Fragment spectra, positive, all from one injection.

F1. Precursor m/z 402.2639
- strong (> 30 %): 166.0858 [C9H12NO2+]	384.2534 [C24H34NO3+ loss of H2O]	366.2419 [C24H32NO2+ loss of 2 H2O]	138.0905 [C8H12NO+]	402.2645 [C24H36NO4+ precursor]	213.1268 [C15H17O+]
- medium (5–30 %): 300.1960 [C19H26NO2+]	324.2320 [C22H30NO+ loss of C2H6O3]	270.1848 [C18H24NO+]	385.2581	185.1319 [C14H17+]	145.1002 [C11H13+]	284.2012 [C19H26NO+]	348.2334
Result: C24H36NO4+; most likely C24H35NO4 as [M+H]+. No structure assigned. Likely class: Isoindoles and derivatives. Estimated probability 0.87. RT = 4.2 min.
Ranked candidates for C24H35NO4 [M+H]+: Aspochalasin D, CC1=CC2C=C(C)C(C)C3C(CC(C)C)N=C(O)C23C(=O)C=CC(O)C(O)CC1 0.30; Aspergillin PZ, CC1=CC2C3C(CC(=O)C24C(=O)NC(CC(C)C)C4C1C)C1OC3(C)CCC1O 0.10; other 0.60

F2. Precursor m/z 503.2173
- strong (> 30 %): 191.0698 [C11H11O3+]	312.1230 [C18H18NO4+]	161.0590 [C10H9O2+]	105.0327 [C7H5O+]	443.1961 [C27H27N2O4+ loss of C2H4O2]	461.2076
- medium (5–30 %): 165.0540 [C9H9O3+]	133.0642 [C9H9O+]	381.1814	313.1267	444.1894	382.1692	462.2097	192.0728
Result: C29H31N2O6+; most likely C29H30N2O6 as [M+H]+. No structure assigned. Estimated probability 0.97. RT = 4.5 min

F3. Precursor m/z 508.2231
- strong (> 30 %): 239.1179 [C15H15N2O+]	257.1282 [C15H17N2O2+]	238.1216 [C16H16NO+]	105.0332 [C7H5O+]	117.0700 [C9H9+]
- medium (5–30 %): 224.1054	240.1221	225.1033	277.0878 [C21H11N+•]	297.1244 [C20H15N3+•]	106.0299	258.1309	295.1518	123.0805 [C8H11O+]
Result: C31H30N3O4+; most likely C31H29N3O4 as [M+H]+. No structure assigned. Likely class: Carboxylic acids and derivatives. Estimated probability 0.94. RT = 4.4 min.
Ranked candidates for C31H29N3O4 [M+H]+: O=C(NC(COC(=O)C(Cc1ccccc1)NC(=O)c1ccccc1)Cc1ccccc1)c1cccnc1 (in silico) 0.18; O=C(NC(COC(=O)C(Cc1ccccc1)NC(=O)c1cccnc1)Cc1ccccc1)c1ccccc1 0.15; O=C(NC(COC(=O)C(Cc1ccccc1)NC(=O)c1ccncc1)Cc1ccccc1)c1ccccc1 0.04; other 0.63

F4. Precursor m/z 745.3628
- strong (> 30 %): 745.3622 [C34H58NaO16+ precursor]	441.2108 [C22H33O9+]	613.2844
- medium (5–30 %): 571.2700 [C26H44NaO12+]	123.0404	197.0790	255.1200 [C11H20NaO5+]	195.0975	137.0546	442.2155	129.0907 [C7H13O2+]	181.0849 [C10H13O3+]	267.1224 [C14H19O5+]	572.2743
Result: C34H58NaO16+; most likely C34H58O16 as [M+Na]+. No structure assigned. Likely class: Peptidomimetics. Another ion of the same compound would help confirm this. Estimated probability 0.91. RT = 5.3 min

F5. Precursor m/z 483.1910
- strong (> 30 %): 161.0599 [C10H9O2+]	191.0700 [C11H11O3+]	133.0647 [C9H9O+]	483.1906 [C29H27N2O5+ precursor]	275.1176 [C18H15N2O+]
- medium (5–30 %): 234.0914 [C16H12NO+]	412.1541 [C26H22NO4+ loss of C3H5NO]	424.1560	165.0541 [C9H9O3+]	441.1800 [C27H25N2O4+ loss of C2H2O]	192.0744	263.1177 [C17H15N2O+]	425.1584	162.0621
Result: C29H27N2O5+; most likely C29H26N2O5 as [M+H]+. No structure assigned. Estimated probability 0.95. RT = 4.1 min

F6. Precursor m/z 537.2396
- strong (> 30 %): 238.1227 [C16H16NO+]	105.0330 [C7H5O+]
- medium (5–30 %): 254.1176 [C16H16NO2+]	239.1257	117.0695 [C9H9+]	256.1327 [C16H18NO2+]	122.0595 [C7H8NO+]	255.1208
Result: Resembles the [M+H]+ spectrum of Asperphenamate (O=C(NC(COC(=O)C(Cc1ccccc1)NC(=O)c1ccccc1)Cc1ccccc1)c1ccccc1, m/z 507.2278); the precursor differs by +CH2O. That gives C33H32N2O5 ([M+H]+). RT = 4.9 min

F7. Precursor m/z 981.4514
- strong (> 30 %): 502.2209 [C30H32NO6+]	458.2317 [C29H32NO4+]	503.2240
- medium (5–30 %): 459.2307	504.2281	253.1057 [C13H17O5+]	123.0387	460.2345
- weak (≤ 5 %): 440.2117 [C18H34NO11+]	209.0793
Result: C56H66N2NaO12+; most likely C28H33NO6 as [2M+Na]+. No structure assigned. Another ion of the same compound would help confirm this. Estimated probability 0.92. RT = 4.9 min

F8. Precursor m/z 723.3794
- strong (> 30 %): 129.0900 [C7H13O2+]	459.2221 [C22H35O10+]	111.0433 [C6H7O2+]	157.0859 [C8H13O3+]
- medium (5–30 %): 573.2872	285.1338	69.0707 [C5H9+]	460.2291 [C22H36O10+•]	303.1440 [C14H23O7+]	267.1238	130.0932	345.1597	123.0395	369.1857
Result: C34H59O16+; most likely C34H58O16 as [M+H]+. No structure assigned. Likely class: Peptidomimetics. Estimated probability 0.94. RT = 5.3 min

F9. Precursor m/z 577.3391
- strong (> 30 %): 204.1383 [C13H18NO+]	351.2072	247.1449
- medium (5–30 %): 120.0812 [C8H10N+]	219.1486 [C13H19N2O+]	303.2054 [C18H27N2O2+]	379.1998 [C23H27N2O3+]	205.1409	352.2141 [C22H28N2O2+•]	171.1500	331.2022	148.0750 [C9H10NO+]	248.1484	306.1844 [C21H24NO+]
Result: C33H45N4O5+; most likely C33H44N4O5 as [M+H]+. No structure assigned. Likely class: Carboxylic acids and derivatives. Estimated probability 0.93. RT = 4.9 min.
Ranked candidates for C33H44N4O5 [M+H]+: CC(C)=CCOc1ccc(CC2NC(=O)C(C(C)C)NC(=O)C(C(C)C)NC(=O)C(Cc3ccccc3)NC2=O)cc1 (in silico) 0.10; CC(C)=CCOc1ccc(CC2NC(=O)C(Cc3ccccc3)NC(=O)C(C(C)C)NC(=O)C(C(C)C)NC2=O)cc1 (in silico) 0.04; other 0.86

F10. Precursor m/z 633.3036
- strong (> 30 %): 345.2399 [C20H34NaO3+]	311.0519 [C15H12NaO6+]	633.3037 [C35H46NaO9+ precursor]	310.0444 [C15H11NaO6+•]
- medium (5–30 %): 346.2444	312.0570
- weak (≤ 5 %): 210.1223
Result: C35H46NaO9+; most likely C35H46O9 as [M+Na]+. No structure assigned. Likely class: Prenol lipids. Estimated probability 0.97. RT = 4.6 min.
Ranked candidates for C35H46O9 [M+Na]+: Asperphenalenone M, CC(=CCC1(O)C(=O)c2c(O)cc(C)c3c(O)c(C)c(O)c(c23)C1=O)CCC=C(C)CCC(O)C1(C)CCC(C(C)(C)O)O1 0.10; Asperphenalenone E, CC(=CCCC(C)=CCC1(O)C(=O)c2c(O)cc(C)c3c(O)c(C)c(O)c(c23)C1=O)CCC=C(CO)CCC(O)C(C)(C)O 0.09; other 0.81

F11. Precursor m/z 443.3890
- strong (> 30 %): 149.1327 [C11H17+]	191.1785 [C14H23+]	135.1162 [C10H15+]	123.0405	163.1474 [C12H19+]	205.1954 [C15H25+]	121.1004 [C9H13+]	109.1009 [C8H13+]	255.1211	147.1168 [C11H15+]	123.1164 [C9H15+]	137.1312 [C10H17+]	175.1484 [C13H19+]	95.0861 [C7H11+]
Result: C30H51O2+; most likely C30H50O2 as [M+H]+. No structure assigned. Estimated probability 0.96. RT = 7.2 min.
Ranked candidates for C30H50O2 [M+H]+: Betulin, C=C(C)C1CCC2(CO)CCC3(C)C(CCC4C5(C)CCC(O)C(C)(C)C5CCC43C)C12 0.30; Uvaol, CC1CCC2(CO)CCC3(C)C(=CCC4C5(C)CCC(O)C(C)(C)C5CCC43C)C2C1C 0.19; Allobetulin, CC1(C)CCC23CCC4(C)C(CCC5C6(C)CCC(O)C(C)(C)C6CCC54C)C2C1OC3 0.03; other 0.48

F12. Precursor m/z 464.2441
- strong (> 30 %): 145.1004 [C11H13+]	292.1709	120.0810 [C8H10N+]	173.0962 [C12H13O+]	109.0643 [C7H9O+]
- medium (5–30 %): 119.0851 [C9H11+]	266.1550	174.0946	293.1720	146.1041	185.1324 [C14H17+]	91.0543 [C7H7+]	121.0645 [C8H9O+]	402.2409 [C27H32NO2+ loss of CH2O3]
Result: The ion is C28H34NO5+. Likely class: Isoindoles and derivatives. Estimated probability 0.99. RT = 5.3 min.
Ranked candidates for C28H33NO5 [M+H]+: Arundisin F, CC1=CCOC(=O)OC23C(=O)NC(Cc4ccccc4)C2C(C)C(C)=CC3C=CCC(C)C1=O 0.25; CC1=CCC(=O)OC23C(=O)NC(Cc4ccccc4)C2C(C)C2(C)OC2C3C=CCC(C)C1=O 0.05; other 0.70

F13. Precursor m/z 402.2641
- strong (> 30 %): 232.1688 [C15H22NO+]	173.1322 [C13H17+]	384.2506	119.0837	366.2436	86.0961 [C5H12N+]	316.2258 [C20H30NO2+ loss of C4H6O2]	131.0843 [C10H11+]	402.2643 [C24H36NO4+ precursor]
- medium (5–30 %): 260.2003 [C17H26NO+]	272.2043	121.0645 [C8H9O+]	133.1013 [C10H13+]	159.1157 [C12H15+]
Result: The ion is C24H36NO4+. Estimated probability 1.00. RT = 4.7 min

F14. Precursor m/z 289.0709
- strong (> 30 %): 289.0715 [C15H13O6+ precursor]
- medium (5–30 %): 243.0639 [C14H11O4+ loss of CH2O2]	271.0594 [C15H11O5+ loss of H2O]	123.0791
- weak (≤ 5 %): 274.0470 [C14H10O6+•]	169.0645 [C12H9O+]	109.0644 [C7H9O+]	197.0592 [C13H9O2+ loss of C2H4O4]	109.1019	215.0678	81.0707	287.0471	159.0817	244.0688
Result: The ion is C15H13O6+. Estimated probability 1.00. RT = 5.3 min

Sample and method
Species: Aspergillus flavipes
Acquired on: impact HD
Study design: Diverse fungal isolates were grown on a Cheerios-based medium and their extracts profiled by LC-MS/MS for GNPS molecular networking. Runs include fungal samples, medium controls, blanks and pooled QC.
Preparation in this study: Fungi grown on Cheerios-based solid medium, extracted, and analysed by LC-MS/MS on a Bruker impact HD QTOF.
Material: fungal culture extract
Medium: Cheerios-based medium
Title: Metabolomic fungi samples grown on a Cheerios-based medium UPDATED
